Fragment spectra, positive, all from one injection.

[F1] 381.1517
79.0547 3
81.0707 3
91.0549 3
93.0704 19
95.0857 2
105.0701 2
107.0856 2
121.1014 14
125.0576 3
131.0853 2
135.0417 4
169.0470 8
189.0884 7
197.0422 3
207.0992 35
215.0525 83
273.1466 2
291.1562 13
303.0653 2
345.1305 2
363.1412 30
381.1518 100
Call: C17H26NaO8+; most likely C17H26O8 as [M+Na]+. No structure assigned. RT = 4.2 min.
Annotated peaks: 381.1518 C17H26NaO8+ precursor; 363.1412 C17H24NaO7+ (H2O lost); 291.1562 C15H24NaO4+ (C2H2O4 lost); 215.0525 C7H12NaO6+; 207.0992 C10H16NaO3+; 197.0422 C7H10NaO5+; 189.0884 C10H14NaO2+; 169.0470 C6H10NaO4+; 135.0417 C6H8NaO2+; 121.1014 C9H13+; 93.0704 C7H9+

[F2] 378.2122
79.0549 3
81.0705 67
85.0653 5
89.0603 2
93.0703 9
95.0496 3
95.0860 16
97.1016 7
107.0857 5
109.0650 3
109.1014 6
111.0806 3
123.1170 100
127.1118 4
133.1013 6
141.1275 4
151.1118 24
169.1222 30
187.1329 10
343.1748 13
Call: C17H32NO8+; most likely C17H28O8 as [M+NH4]+. No structure assigned. RT = 4.3 min.
Annotated peaks: 343.1748 C17H27O7+ (H2O + NH3 lost); 187.1329 C10H19O3+; 169.1222 C10H17O2+; 151.1118 C10H15O+; 133.1013 C10H13+; 123.1170 C9H15+; 109.1014 C8H13+; 107.0857 C8H11+; 97.1016 C7H13+; 95.0860 C7H11+; 93.0703 C7H9+; 85.0653 C5H9O+; 81.0705 C6H9+

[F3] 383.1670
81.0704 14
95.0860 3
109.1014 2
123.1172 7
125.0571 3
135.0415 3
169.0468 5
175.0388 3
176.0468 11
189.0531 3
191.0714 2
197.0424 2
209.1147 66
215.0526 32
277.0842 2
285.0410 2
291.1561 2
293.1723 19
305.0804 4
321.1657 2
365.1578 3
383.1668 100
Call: C17H28NaO8+; most likely C17H28O8 as [M+Na]+. No structure assigned. RT = 4.3 min.
Annotated peaks: 383.1668 C17H28NaO8+ precursor; 365.1578 C17H26NaO7+ (H2O lost); 293.1723 C15H26NaO4+ (C2H2O4 lost); 215.0526 C7H12NaO6+; 209.1147 C10H18NaO3+; 189.0531 C9H10NaO3+; 176.0468 C10H8O3+•; 169.0468 C6H10NaO4+; 135.0415 C6H8NaO2+; 123.1172 C9H15+; 81.0704 C6H9+

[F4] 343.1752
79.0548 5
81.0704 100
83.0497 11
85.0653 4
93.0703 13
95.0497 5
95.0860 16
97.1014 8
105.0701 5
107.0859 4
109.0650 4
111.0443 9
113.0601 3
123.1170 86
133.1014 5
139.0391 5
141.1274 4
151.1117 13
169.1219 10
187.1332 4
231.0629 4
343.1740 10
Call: Composition C17H27O7+; not identified further. RT = 4.3 min.
Annotated peaks: 343.1740 C17H27O7+ precursor; 169.1219 C10H17O2+; 151.1117 C10H15O+; 141.1274 C9H17O+; 139.0391 C7H7O3+; 133.1014 C10H13+; 123.1170 C9H15+; 111.0443 C6H7O2+; 105.0701 C8H9+; 97.1014 C7H13+; 95.0860 C7H11+; 95.0497 C6H7O+; 93.0703 C7H9+; 85.0653 C5H9O+; 83.0497 C5H7O+; 81.0704 C6H9+; 79.0548 C6H7+

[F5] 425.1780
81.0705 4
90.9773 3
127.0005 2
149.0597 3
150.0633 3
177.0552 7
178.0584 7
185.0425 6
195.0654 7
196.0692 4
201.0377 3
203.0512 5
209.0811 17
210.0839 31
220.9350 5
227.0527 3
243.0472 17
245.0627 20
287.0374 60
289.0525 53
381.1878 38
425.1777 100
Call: C19H30NaO9+; most likely C19H30O9 as [M+Na]+. No structure assigned. RT = 4.3 min.
Annotated peaks: 425.1777 C19H30NaO9+ precursor; 381.1878 C18H30NaO7+ (CO2 lost); 289.0525 C9H14NaO9+; 287.0374 C9H12NaO9+; 245.0627 C8H14NaO7+; 243.0472 C8H12NaO7+; 227.0527 C8H12NaO6+; 209.0811 C11H13O4+; 201.0377 C6H10NaO6+; 195.0654 C10H11O4+; 185.0425 C6H10NaO5+; 177.0552 C10H9O3+; 149.0597 C9H9O2+; 127.0005 C3H4NaO4+; 81.0705 C6H9+
Candidates for C19H30O9 [M+Na]+, with the chance of each: C=CC(C)(CCC=C(C)C)OC1OC(COC(=O)CC(=O)O)C(O)C(O)C1O 0.30; CC(C)=CCCC(C)=CCOC1OC(COC(=O)CC(=O)O)C(O)C(O)C1O 0.27; not listed 0.43

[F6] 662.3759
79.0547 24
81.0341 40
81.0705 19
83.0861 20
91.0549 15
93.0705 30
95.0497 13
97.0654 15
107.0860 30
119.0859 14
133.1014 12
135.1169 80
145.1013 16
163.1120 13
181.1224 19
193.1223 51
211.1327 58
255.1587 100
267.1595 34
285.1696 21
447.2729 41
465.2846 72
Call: C32H56NO13+; most likely C32H52O13 as [M+NH4]+. No structure assigned. RT = 4.5 min.
Annotated peaks: 465.2846 C26H41O7+; 285.1696 C15H25O5+; 267.1595 C15H23O4+; 255.1587 C14H23O4+; 211.1327 C12H19O3+; 193.1223 C12H17O2+; 181.1224 C11H17O2+; 163.1120 C11H15O+; 145.1013 C11H13+; 135.1169 C10H15+; 133.1014 C10H13+; 119.0859 C9H11+; 107.0860 C8H11+; 97.0654 C6H9O+; 95.0497 C6H7O+; 93.0705 C7H9+; 91.0549 C7H7+; 83.0861 C6H11+; 81.0705 C6H9+; 81.0341 C5H5O+; 79.0547 C6H7+

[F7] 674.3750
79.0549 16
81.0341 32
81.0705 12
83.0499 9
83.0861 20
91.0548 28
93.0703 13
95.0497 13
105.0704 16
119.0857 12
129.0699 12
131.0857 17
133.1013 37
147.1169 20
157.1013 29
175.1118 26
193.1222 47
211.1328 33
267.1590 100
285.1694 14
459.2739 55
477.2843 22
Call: C33H56NO13+; most likely C33H52O13 as [M+NH4]+. No structure assigned. RT = 4.6 min.
Annotated peaks: 477.2843 C27H41O7+; 285.1694 C15H25O5+; 267.1590 C15H23O4+; 211.1328 C12H19O3+; 193.1222 C12H17O2+; 175.1118 C12H15O+; 157.1013 C12H13+; 147.1169 C11H15+; 133.1013 C10H13+; 131.0857 C10H11+; 129.0699 C10H9+; 119.0857 C9H11+; 105.0704 C8H9+; 95.0497 C6H7O+; 93.0703 C7H9+; 91.0548 C7H7+; 83.0861 C6H11+; 83.0499 C5H7O+; 81.0705 C6H9+; 81.0341 C5H5O+; 79.0549 C6H7+

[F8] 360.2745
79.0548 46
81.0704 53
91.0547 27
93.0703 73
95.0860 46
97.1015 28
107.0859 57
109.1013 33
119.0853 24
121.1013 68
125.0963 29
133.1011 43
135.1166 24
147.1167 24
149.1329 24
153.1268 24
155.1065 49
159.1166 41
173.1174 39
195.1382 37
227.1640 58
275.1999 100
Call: C19H38NO5+; most likely C19H34O5 as [M+NH4]+. No structure assigned. RT = 4.6 min.
Annotated peaks: 275.1999 C18H27O2+ (CH11NO3 lost); 227.1640 C13H23O3+; 195.1382 C12H19O2+; 173.1174 C9H17O3+; 159.1166 C12H15+; 155.1065 C9H15O2+; 153.1268 C10H17O+; 149.1329 C11H17+; 147.1167 C11H15+; 135.1166 C10H15+; 133.1011 C10H13+; 125.0963 C8H13O+; 121.1013 C9H13+; 119.0853 C9H11+; 109.1013 C8H13+; 107.0859 C8H11+; 97.1015 C7H13+; 95.0860 C7H11+; 93.0703 C7H9+; 91.0547 C7H7+; 81.0704 C6H9+; 79.0548 C6H7+

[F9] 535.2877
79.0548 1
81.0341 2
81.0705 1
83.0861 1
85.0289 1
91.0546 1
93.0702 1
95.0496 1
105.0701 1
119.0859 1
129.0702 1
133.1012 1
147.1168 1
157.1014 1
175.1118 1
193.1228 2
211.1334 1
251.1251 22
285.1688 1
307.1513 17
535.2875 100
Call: C27H44NaO9+; most likely C27H44O9 as [M+Na]+. No structure assigned. RT = 4.7 min.
Annotated peaks: 535.2875 C27H44NaO9+ precursor; 307.1513 C15H24NaO5+; 285.1688 C15H25O5+; 251.1251 C12H20NaO4+; 193.1228 C12H17O2+; 157.1014 C12H13+; 147.1168 C11H15+; 133.1012 C10H13+; 129.0702 C10H9+; 119.0859 C9H11+; 95.0496 C6H7O+; 91.0546 C7H7+; 85.0289 C4H5O2+; 83.0861 C6H11+; 81.0341 C5H5O+; 79.0548 C6H7+

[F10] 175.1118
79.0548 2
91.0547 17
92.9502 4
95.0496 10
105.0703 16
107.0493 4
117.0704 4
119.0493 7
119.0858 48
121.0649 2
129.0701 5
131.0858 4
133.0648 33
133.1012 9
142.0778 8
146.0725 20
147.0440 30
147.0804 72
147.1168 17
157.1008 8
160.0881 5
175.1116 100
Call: Composition C12H15O+; not identified further. RT = 4.7 min.
Annotated peaks: 175.1116 C12H15O+ precursor; 157.1008 C12H13+ (H2O lost); 147.1168 C11H15+ (CO lost); 147.0804 C10H11O+ (C2H4 lost); 146.0725 C10H10O+•; 142.0778 C11H10+•; 133.1012 C10H13+ (C2H2O lost); 133.0648 C9H9O+ (C3H6 lost); 131.0858 C10H11+ (C2H4O lost); 129.0701 C10H9+ (C2H6O lost); 119.0858 C9H11+ (C3H4O lost); 119.0493 C8H7O+ (C4H8 lost); 117.0704 C9H9+ (C3H6O lost); 107.0493 C7H7O+ (C5H8 lost); 105.0703 C8H9+ (C4H6O lost); 95.0496 C6H7O+ (C6H8 lost); 91.0547 C7H7+ (C5H8O lost)

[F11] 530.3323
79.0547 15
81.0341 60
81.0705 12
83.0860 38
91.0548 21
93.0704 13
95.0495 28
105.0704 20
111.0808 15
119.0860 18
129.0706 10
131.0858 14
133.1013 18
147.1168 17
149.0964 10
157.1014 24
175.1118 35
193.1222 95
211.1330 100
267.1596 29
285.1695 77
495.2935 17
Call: C27H48NO9+; most likely C27H44O9 as [M+NH4]+. No structure assigned. RT = 4.7 min.
Annotated peaks: 285.1695 C15H25O5+; 267.1596 C15H23O4+; 211.1330 C12H19O3+; 193.1222 C12H17O2+; 175.1118 C12H15O+; 157.1014 C12H13+; 149.0964 C10H13O+; 147.1168 C11H15+; 133.1013 C10H13+; 131.0858 C10H11+; 129.0706 C10H9+; 119.0860 C9H11+; 111.0808 C7H11O+; 105.0704 C8H9+; 95.0495 C6H7O+; 93.0704 C7H9+; 91.0548 C7H7+; 83.0860 C6H11+; 81.0705 C6H9+; 81.0341 C5H5O+; 79.0547 C6H7+

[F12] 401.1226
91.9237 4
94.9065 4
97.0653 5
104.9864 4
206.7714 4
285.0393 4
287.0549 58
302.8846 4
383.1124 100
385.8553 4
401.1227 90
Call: C21H21O8+; most likely C21H20O8 as [M+H]+. No structure assigned. RT = 4.8 min.
Annotated peaks: 401.1227 C21H21O8+ precursor; 383.1124 C21H19O7+ (H2O lost); 287.0549 C15H11O6+; 285.0393 C15H9O6+; 97.0653 C6H9O+

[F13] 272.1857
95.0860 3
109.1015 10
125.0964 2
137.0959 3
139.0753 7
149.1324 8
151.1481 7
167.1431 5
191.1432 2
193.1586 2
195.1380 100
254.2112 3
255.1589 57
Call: Composition C14H26NO4+; not identified further. RT = 4.8 min.
Annotated peaks: 255.1589 C14H23O4+ (NH3 lost); 195.1380 C12H19O2+ (C2H7NO2 lost); 167.1431 C11H19O+; 151.1481 C11H19+; 149.1324 C11H17+; 139.0753 C8H11O2+; 109.1015 C8H13+

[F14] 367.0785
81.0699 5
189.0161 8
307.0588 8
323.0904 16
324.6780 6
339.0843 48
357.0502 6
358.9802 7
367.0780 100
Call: C18H16NaO7+; most likely C18H16O7 as [M+Na]+. No structure assigned. RT = 4.9 min.
Annotated peaks: 367.0780 C18H16NaO7+ precursor; 339.0843 C17H16NaO6+ (CO lost); 307.0588 C16H12NaO5+ (C2H4O2 lost); 189.0161 C8H6NaO4+; 81.0699 C6H9+

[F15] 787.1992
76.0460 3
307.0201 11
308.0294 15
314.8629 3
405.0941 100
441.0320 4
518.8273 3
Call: Composition C42H36NaO14+; not identified further. Another ion of the same compound would help confirm this. RT = 5.1 min.
Annotated peaks: 405.0941 C21H18NaO7+; 308.0294 C15H9NaO6+•

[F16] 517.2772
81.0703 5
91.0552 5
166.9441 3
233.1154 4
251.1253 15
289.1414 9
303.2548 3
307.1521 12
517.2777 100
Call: C27H42NaO8+; most likely C27H42O8 as [M+Na]+. No structure assigned. RT = 5.2 min.
Annotated peaks: 517.2777 C27H42NaO8+ precursor; 307.1521 C15H24NaO5+; 289.1414 C15H22NaO4+; 251.1253 C12H20NaO4+; 233.1154 C12H18NaO3+; 91.0552 C7H7+; 81.0703 C6H9+

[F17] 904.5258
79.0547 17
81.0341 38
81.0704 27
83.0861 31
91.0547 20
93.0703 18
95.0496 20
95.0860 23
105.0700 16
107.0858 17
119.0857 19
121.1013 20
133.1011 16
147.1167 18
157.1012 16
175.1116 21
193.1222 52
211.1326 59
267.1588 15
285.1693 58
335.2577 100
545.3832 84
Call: C45H78NO17+; most likely C45H74O17 as [M+NH4]+. No structure assigned. RT = 5.8 min.
Annotated peaks: 545.3832 C33H53O6+; 335.2577 C21H35O3+; 285.1693 C15H25O5+; 267.1588 C15H23O4+; 211.1326 C12H19O3+; 193.1222 C12H17O2+; 175.1116 C12H15O+; 157.1012 C12H13+; 147.1167 C11H15+; 133.1011 C10H13+; 121.1013 C9H13+; 119.0857 C9H11+; 107.0858 C8H11+; 105.0700 C8H9+; 95.0860 C7H11+; 95.0496 C6H7O+; 93.0703 C7H9+; 91.0547 C7H7+; 83.0861 C6H11+; 81.0704 C6H9+; 81.0341 C5H5O+; 79.0547 C6H7+

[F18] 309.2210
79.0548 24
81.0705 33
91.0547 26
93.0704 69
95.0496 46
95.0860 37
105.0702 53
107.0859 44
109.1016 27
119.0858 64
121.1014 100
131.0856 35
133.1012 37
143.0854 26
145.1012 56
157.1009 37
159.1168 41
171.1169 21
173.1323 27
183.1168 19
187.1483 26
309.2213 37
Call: Composition C22H29O+; not identified further. RT = 6.2 min.
Annotated peaks: 309.2213 C22H29O+ precursor; 187.1483 C14H19+; 183.1168 C14H15+; 173.1323 C13H17+; 171.1169 C13H15+; 159.1168 C12H15+; 157.1009 C12H13+; 145.1012 C11H13+; 143.0854 C11H11+; 133.1012 C10H13+; 131.0856 C10H11+; 121.1014 C9H13+; 119.0858 C9H11+; 109.1016 C8H13+; 107.0859 C8H11+; 105.0702 C8H9+; 95.0860 C7H11+; 95.0496 C6H7O+; 93.0704 C7H9+; 91.0547 C7H7+; 81.0705 C6H9+; 79.0548 C6H7+
Candidates, with the chance of each: CC(C=CC=C(C)C=CC1C(C)=CC(O)CC1(C)C)=CC=CC=O as [M+H-H2O]+ 0.19; CC(C=CC=C(C)C=CC=CC1=C(C)C=CCC1(C)C)=CC=O as [M+H]+ 0.11; 2,6,11,15-tetramethyloctadeca-2,4,6,8,10,12,14,16-octaenal, CC=CC(C)=CC=CC(C)=CC=CC=C(C)C=CC=C(C)C=O as [M+H]+ 0.04; not listed 0.66

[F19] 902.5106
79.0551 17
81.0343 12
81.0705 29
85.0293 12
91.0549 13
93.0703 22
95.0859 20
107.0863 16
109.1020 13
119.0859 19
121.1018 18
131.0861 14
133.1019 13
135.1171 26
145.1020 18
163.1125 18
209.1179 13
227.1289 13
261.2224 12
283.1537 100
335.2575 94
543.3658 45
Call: C45H76NO17+; most likely C45H72O17 as [M+NH4]+. No structure assigned. RT = 6.2 min.
Annotated peaks: 335.2575 C21H35O3+; 283.1537 C15H23O5+; 209.1179 C12H17O3+; 163.1125 C11H15O+; 145.1020 C11H13+; 135.1171 C10H15+; 133.1019 C10H13+; 131.0861 C10H11+; 121.1018 C9H13+; 119.0859 C9H11+; 109.1020 C8H13+; 107.0863 C8H11+; 95.0859 C7H11+; 93.0703 C7H9+; 91.0549 C7H7+; 85.0293 C4H5O2+; 81.0705 C6H9+; 81.0343 C5H5O+; 79.0551 C6H7+

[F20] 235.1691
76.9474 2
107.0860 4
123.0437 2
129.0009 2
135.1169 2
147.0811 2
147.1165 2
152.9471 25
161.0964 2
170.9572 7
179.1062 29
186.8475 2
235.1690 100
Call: Composition C15H23O2+; not identified further. RT = 6.3 min.
Annotated peaks: 235.1690 C15H23O2+ precursor; 179.1062 C11H15O2+ (C4H8 lost); 161.0964 C11H13O+ (C4H10O lost); 147.1165 C11H15+ (C4H8O2 lost); 147.0811 C10H11O+ (C5H12O lost); 135.1169 C10H15+; 123.0437 C7H7O2+; 107.0860 C8H11+
Candidates for C15H22O2 [M+H]+, with the chance of each: butyl 4-tert-butylbenzoate, CCCCOC(=O)c1ccc(C(C)(C)C)cc1 0.07; butan-2-yl 4-tert-butylbenzoate, CCC(C)OC(=O)c1ccc(C(C)(C)C)cc1 0.06; not listed 0.87

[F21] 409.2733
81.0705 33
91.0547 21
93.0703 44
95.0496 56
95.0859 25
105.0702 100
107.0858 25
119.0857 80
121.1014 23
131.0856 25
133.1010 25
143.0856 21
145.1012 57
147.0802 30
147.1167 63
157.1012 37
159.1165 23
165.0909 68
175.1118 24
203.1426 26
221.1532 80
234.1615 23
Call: Composition C27H37O3+; not identified further. RT = 7.2 min.
Annotated peaks: 234.1615 C15H22O2+•; 221.1532 C14H21O2+; 203.1426 C14H19O+; 175.1118 C12H15O+; 165.0909 C10H13O2+; 159.1165 C12H15+; 157.1012 C12H13+; 147.1167 C11H15+; 147.0802 C10H11O+; 145.1012 C11H13+; 143.0856 C11H11+; 133.1010 C10H13+; 131.0856 C10H11+; 121.1014 C9H13+; 119.0857 C9H11+; 107.0858 C8H11+; 105.0702 C8H9+; 95.0859 C7H11+; 95.0496 C6H7O+; 93.0703 C7H9+; 91.0547 C7H7+; 81.0705 C6H9+

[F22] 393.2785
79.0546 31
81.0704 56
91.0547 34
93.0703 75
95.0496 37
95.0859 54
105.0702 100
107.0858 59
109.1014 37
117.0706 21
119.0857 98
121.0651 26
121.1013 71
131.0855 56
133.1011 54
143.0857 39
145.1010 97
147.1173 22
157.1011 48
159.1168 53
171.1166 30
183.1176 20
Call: C27H37O2+; most likely C27H36O2 as [M+H]+. No structure assigned. RT = 7.7 min.
Annotated peaks: 183.1176 C14H15+; 171.1166 C13H15+; 159.1168 C12H15+; 157.1011 C12H13+; 147.1173 C11H15+; 145.1010 C11H13+; 143.0857 C11H11+; 133.1011 C10H13+; 131.0855 C10H11+; 121.1013 C9H13+; 121.0651 C8H9O+; 119.0857 C9H11+; 117.0706 C9H9+; 109.1014 C8H13+; 107.0858 C8H11+; 105.0702 C8H9+; 95.0859 C7H11+; 95.0496 C6H7O+; 93.0703 C7H9+; 91.0547 C7H7+; 81.0704 C6H9+; 79.0546 C6H7+
Candidates for C27H36O2 [M+H]+, with the chance of each: 3-hydroxy-10'-apo-alpha-carotenal, CC(C=CC=O)=CC=CC=C(C)C=CC=C(C)C=CC1C(C)=CC(O)CC1(C)C 0.37; not listed 0.63

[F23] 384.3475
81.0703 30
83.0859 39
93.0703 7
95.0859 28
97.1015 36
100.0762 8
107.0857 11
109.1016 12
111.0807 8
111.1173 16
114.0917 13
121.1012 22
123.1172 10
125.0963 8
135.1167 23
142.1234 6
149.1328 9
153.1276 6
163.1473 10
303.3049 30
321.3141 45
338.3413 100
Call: C23H46NO3+; most likely C23H45NO3 as [M+H]+. No structure assigned. RT = 9.3 min.
Annotated peaks: 338.3413 C22H44NO+ (CH2O2 lost); 303.3049 C22H39+ (CH7NO3 lost); 163.1473 C12H19+; 153.1276 C10H17O+; 149.1328 C11H17+; 142.1234 C8H16NO+; 135.1167 C10H15+; 125.0963 C8H13O+; 123.1172 C9H15+; 121.1012 C9H13+; 114.0917 C6H12NO+; 111.1173 C8H15+; 111.0807 C7H11O+; 109.1016 C8H13+; 107.0857 C8H11+; 100.0762 C5H10NO+; 97.1015 C7H13+; 95.0859 C7H11+; 93.0703 C7H9+; 83.0859 C6H11+; 81.0703 C6H9+
Candidates for C23H45NO3 [M+H]+, with the chance of each: 23-amino-23-oxotricosanoic acid, NC(=O)CCCCCCCCCCCCCCCCCCCCCC(=O)O 0.14; not listed 0.86

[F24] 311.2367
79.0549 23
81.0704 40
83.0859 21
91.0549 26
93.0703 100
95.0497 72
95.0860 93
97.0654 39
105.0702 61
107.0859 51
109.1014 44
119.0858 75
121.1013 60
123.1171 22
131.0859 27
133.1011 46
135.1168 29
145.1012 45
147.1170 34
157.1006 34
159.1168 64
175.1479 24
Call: Composition C22H31O+; not identified further. RT = 9.7 min.
Annotated peaks: 175.1479 C13H19+; 159.1168 C12H15+; 157.1006 C12H13+; 147.1170 C11H15+; 145.1012 C11H13+; 135.1168 C10H15+; 133.1011 C10H13+; 131.0859 C10H11+; 123.1171 C9H15+; 121.1013 C9H13+; 119.0858 C9H11+; 109.1014 C8H13+; 107.0859 C8H11+; 105.0702 C8H9+; 97.0654 C6H9O+; 95.0860 C7H11+; 95.0497 C6H7O+; 93.0703 C7H9+; 91.0549 C7H7+; 83.0859 C6H11+; 81.0704 C6H9+; 79.0549 C6H7+
Candidates, with the chance of each: Desogestrel, C#CC1(O)CCC2C3CCC4=CCCCC4C3C(=C)CC21CC as [M+H]+ 0.07; CC(C=CC=C(C)C1=CC2=C(C)CCCC2(C)CCC1)=CC=O as [M+H]+ 0.07; CC(C=CC=C(C)C1=CC2=C(CCC1)CCCC2(C)C)=CC=O as [M+H]+ 0.06; CC12Cc3cocc3CC1CCC1C2CCC2(C)C1CCC2(C)O as [M+H-H2O]+ 0.04; not listed 0.76

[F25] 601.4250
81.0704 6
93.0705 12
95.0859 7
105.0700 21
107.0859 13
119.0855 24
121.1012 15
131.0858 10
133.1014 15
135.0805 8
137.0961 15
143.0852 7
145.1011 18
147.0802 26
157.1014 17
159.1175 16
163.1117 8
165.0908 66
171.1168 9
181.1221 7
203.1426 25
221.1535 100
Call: Composition C40H57O4+; not identified further. RT = 9.9 min.
Annotated peaks: 221.1535 C14H21O2+; 203.1426 C14H19O+; 181.1221 C11H17O2+; 171.1168 C13H15+; 165.0908 C10H13O2+; 163.1117 C11H15O+; 159.1175 C12H15+; 157.1014 C12H13+; 147.0802 C10H11O+; 145.1011 C11H13+; 143.0852 C11H11+; 137.0961 C9H13O+; 135.0805 C9H11O+; 133.1014 C10H13+; 131.0858 C10H11+; 121.1012 C9H13+; 119.0855 C9H11+; 107.0859 C8H11+; 105.0700 C8H9+; 95.0859 C7H11+; 93.0705 C7H9+; 81.0704 C6H9+

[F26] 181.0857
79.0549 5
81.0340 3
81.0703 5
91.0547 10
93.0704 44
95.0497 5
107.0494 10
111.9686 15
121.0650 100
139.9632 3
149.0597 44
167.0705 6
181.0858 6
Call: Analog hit: 2,6-Dimethoxy-4-methylphenol | COc1cc(C)cc(OC)c1O | [M+H]+ | delta +12.0000 | +C. Formula C10H12O3, [M+H]+. The scaffold is a hypothesis. RT = 15.0 min.
Annotated peaks: 181.0858 C10H13O3+ precursor; 149.0597 C9H9O2+ (CH4O lost); 121.0650 C8H9O+ (C2H4O2 lost); 107.0494 C7H7O+ (C3H6O2 lost); 95.0497 C6H7O+ (C4H6O2 lost); 93.0704 C7H9+ (C3H4O3 lost); 91.0547 C7H7+ (C3H6O3 lost); 81.0703 C6H9+; 81.0340 C5H5O+; 79.0549 C6H7+

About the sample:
Sample origin: Stachytarpheta cayennensis
Mass spectrometer: Q Exactive
Method: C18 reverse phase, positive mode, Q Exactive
Latitude and longitude as deposited: 21.62 N, 158.01 W
Extract: methanol-water (4:1)
Material: plant
Data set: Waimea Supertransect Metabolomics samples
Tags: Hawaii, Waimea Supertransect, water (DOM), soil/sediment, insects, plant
